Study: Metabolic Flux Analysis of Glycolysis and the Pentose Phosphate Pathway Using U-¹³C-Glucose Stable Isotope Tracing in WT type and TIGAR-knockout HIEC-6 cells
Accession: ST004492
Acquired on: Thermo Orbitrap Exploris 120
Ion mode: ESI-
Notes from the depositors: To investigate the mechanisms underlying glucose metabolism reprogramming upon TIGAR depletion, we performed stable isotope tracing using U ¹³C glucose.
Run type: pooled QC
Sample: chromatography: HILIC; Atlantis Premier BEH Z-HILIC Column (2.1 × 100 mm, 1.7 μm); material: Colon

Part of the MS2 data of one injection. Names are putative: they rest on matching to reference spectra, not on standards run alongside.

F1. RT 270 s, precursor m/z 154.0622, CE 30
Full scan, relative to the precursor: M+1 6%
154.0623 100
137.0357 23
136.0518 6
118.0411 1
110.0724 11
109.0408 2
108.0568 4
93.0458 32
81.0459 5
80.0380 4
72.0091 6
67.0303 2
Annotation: Fragment formulas: 137.0357 C6H5N2O2-, 136.0518 C6H6N3O-, 110.0724 C5H8N3-, 93.0458 C5H5N2-. histidine, C6H9N3O2, [M-H]-, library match (level 2). SMILES NC(Cc1cnc[nH]1)C(=O)O. Belongs to Carboxylic acids and derivatives.

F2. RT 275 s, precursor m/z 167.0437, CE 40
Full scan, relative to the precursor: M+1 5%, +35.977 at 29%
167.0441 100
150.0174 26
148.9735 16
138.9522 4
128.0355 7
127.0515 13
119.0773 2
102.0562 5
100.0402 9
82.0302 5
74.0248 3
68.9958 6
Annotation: Likely formula C5H10N2O3 ([M+Na-2H]-, ion C5H8N2NaO3-). Class: Carboxylic acids and derivatives. Another ion of the same compound would help confirm this. (p = 0.90)

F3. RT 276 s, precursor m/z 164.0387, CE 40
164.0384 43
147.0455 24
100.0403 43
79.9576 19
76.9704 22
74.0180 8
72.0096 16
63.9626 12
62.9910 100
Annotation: C5H11NO3S, [M-H]-: Methionine sulfoxide or an isomer (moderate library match). C[S+]([O-])CCC(N)C(=O)O. Compound class: Carboxylic acids and derivatives.

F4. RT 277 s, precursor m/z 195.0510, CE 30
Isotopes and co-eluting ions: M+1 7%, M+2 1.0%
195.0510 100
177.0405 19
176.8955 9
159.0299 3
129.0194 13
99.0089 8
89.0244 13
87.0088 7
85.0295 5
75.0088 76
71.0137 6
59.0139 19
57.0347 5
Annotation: Assigned ions: 177.0405 C6H9O6-, 129.0194 C5H5O4-, 99.0089 C4H3O3-, 89.0244 C3H5O3-, 75.0088 C2H3O3-, 59.0139 C2H3O2-. Tentative: Gluconic acid (C6H12O7, [M-H]-), O=C(O)C(O)C(O)C(O)C(O)CO, or a close isomer. Belongs to Organic oxygen compounds / Organooxygen compounds.

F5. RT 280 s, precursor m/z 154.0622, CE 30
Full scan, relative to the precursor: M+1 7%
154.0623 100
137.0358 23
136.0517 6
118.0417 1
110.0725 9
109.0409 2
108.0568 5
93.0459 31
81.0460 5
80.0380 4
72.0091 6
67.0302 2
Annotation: Losses: H3N (ammonia) to 137.0358. histidine, C6H9N3O2, [M-H]-, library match (level 2). SMILES NC(Cc1cnc[nH]1)C(=O)O A positional isomer or stereoisomer could give the same spectrum. Belongs to Organic acids and derivatives / Carboxylic acids and derivatives.

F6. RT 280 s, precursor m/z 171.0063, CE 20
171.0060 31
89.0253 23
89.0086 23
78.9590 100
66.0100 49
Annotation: Likely formula C3H9O6P ([M-H]-, ion C3H8O6P-). (p = 0.95).
Possible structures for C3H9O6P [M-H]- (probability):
  Glycerol 3-phosphate, O=P(O)(O)OCC(O)CO (30%)
  Glycerol 2-phosphate, O=P(O)(O)OC(CO)CO (5%)
  dimethoxymethyl dihydrogen phosphate, COC(OC)OP(=O)(O)O (4%)
  none of these (61%)

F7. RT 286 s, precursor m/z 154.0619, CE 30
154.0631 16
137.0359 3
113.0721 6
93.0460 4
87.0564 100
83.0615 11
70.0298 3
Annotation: Peaks explained: 93.0460 C5H5N2-, 87.0564 C3H7N2O-, 83.0615 C4H7N2-. Composition C6H8N3O2-; not identified further. Class: Carboxylic acids and derivatives. (p = 1.00)

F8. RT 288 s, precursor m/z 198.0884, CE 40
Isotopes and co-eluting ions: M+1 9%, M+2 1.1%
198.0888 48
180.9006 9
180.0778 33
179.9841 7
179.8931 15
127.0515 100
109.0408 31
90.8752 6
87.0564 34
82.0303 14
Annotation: Main product ions: 127.0515 C5H7N2O2-, 87.0564 C3H7N2O-. Composition C8H12N3O3-; not identified further. Class: Carboxylic acids and derivatives. (p = 1.00)

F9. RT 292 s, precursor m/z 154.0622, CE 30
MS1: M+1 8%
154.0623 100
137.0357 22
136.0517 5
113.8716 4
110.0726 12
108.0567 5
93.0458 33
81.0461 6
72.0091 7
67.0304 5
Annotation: Assigned ions: 137.0357 C6H5N2O2-, 110.0726 C5H8N3-, 108.0567 C5H6N3-, 93.0458 C5H5N2-, 81.0461 C4H5N2-, 72.0091 C2H2NO2-. C6H9N3O2, seen as [M-H]-. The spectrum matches histidine, NC(Cc1cnc[nH]1)C(=O)O (MSI level 2). Belongs to Organic acids and derivatives / Carboxylic acids and derivatives.

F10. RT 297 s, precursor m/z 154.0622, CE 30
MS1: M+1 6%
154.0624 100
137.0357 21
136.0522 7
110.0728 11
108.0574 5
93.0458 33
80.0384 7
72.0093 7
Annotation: [M-H]- of histidine (C6H9N3O2); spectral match. NC(Cc1cnc[nH]1)C(=O)O. Class: Carboxylic acids and derivatives.

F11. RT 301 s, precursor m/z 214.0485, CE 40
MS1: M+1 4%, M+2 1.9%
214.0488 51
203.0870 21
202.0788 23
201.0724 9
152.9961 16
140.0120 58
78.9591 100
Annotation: Assigned ions: 152.9961 C3H6O5P-, 140.0120 C2H7NO4P-, 78.9591 O3P-. Composition C5H13NO6P-; not identified further. (p = 0.99)

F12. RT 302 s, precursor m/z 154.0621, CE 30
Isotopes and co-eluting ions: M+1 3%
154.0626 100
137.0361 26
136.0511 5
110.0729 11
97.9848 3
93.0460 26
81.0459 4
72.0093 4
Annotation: Neutral formula C6H9N3O2 ([M-H]-); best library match histidine, SMILES NC(Cc1cnc[nH]1)C(=O)O. (Organic acids and derivatives / Carboxylic acids and derivatives)

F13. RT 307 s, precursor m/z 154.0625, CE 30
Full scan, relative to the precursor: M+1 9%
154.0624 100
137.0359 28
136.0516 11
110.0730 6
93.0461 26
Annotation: Composition C6H8N3O2-; not identified further. Class: Carboxylic acids and derivatives. (p = 1.00)

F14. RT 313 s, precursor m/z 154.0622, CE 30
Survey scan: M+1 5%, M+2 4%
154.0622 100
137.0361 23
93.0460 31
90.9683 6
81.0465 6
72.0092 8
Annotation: Composition C6H8N3O2-; not identified further. Class: Carboxylic acids and derivatives. (p = 1.00)

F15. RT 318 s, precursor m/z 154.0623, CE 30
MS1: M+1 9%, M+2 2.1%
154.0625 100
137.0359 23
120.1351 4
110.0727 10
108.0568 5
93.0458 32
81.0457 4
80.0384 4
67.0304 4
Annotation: [M-H]-, C6H9N3O2, C(=O)(O)C(N)Cc1cnc[nH]1, histidine [level 2]. Compound class: Organic acids and derivatives / Carboxylic acids and derivatives.

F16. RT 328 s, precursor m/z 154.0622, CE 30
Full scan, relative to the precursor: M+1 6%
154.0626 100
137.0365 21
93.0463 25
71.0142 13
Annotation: Composition C6H8N3O2-; not identified further. Class: Carboxylic acids and derivatives. (p = 1.00)

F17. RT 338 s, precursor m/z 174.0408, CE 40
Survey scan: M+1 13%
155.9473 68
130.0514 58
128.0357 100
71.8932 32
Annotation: Fragment formulas: 130.0514 C5H8NO3-, 128.0357 C5H6NO3-. Composition C6H8NO5-; not identified further. (p = 1.00)

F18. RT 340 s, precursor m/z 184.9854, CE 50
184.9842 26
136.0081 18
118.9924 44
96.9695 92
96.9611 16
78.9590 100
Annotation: Main product ions: 96.9695 H2O4P-, 78.9590 O3P-. Likely formula C3H7O7P ([M-H]-, ion C3H6O7P-). (p = 0.97).
Possible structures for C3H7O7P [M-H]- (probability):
  3-phosphoglyceric acid, O=C(O)C(O)COP(=O)(O)O (26%)
  2-phosphoglyceric acid, O=C(O)C(CO)OP(=O)(O)O (26%)
  phosphono 2,3-dihydroxypropanoate, O=C(OP(=O)(O)O)C(O)CO (7%)
  none of these (41%)
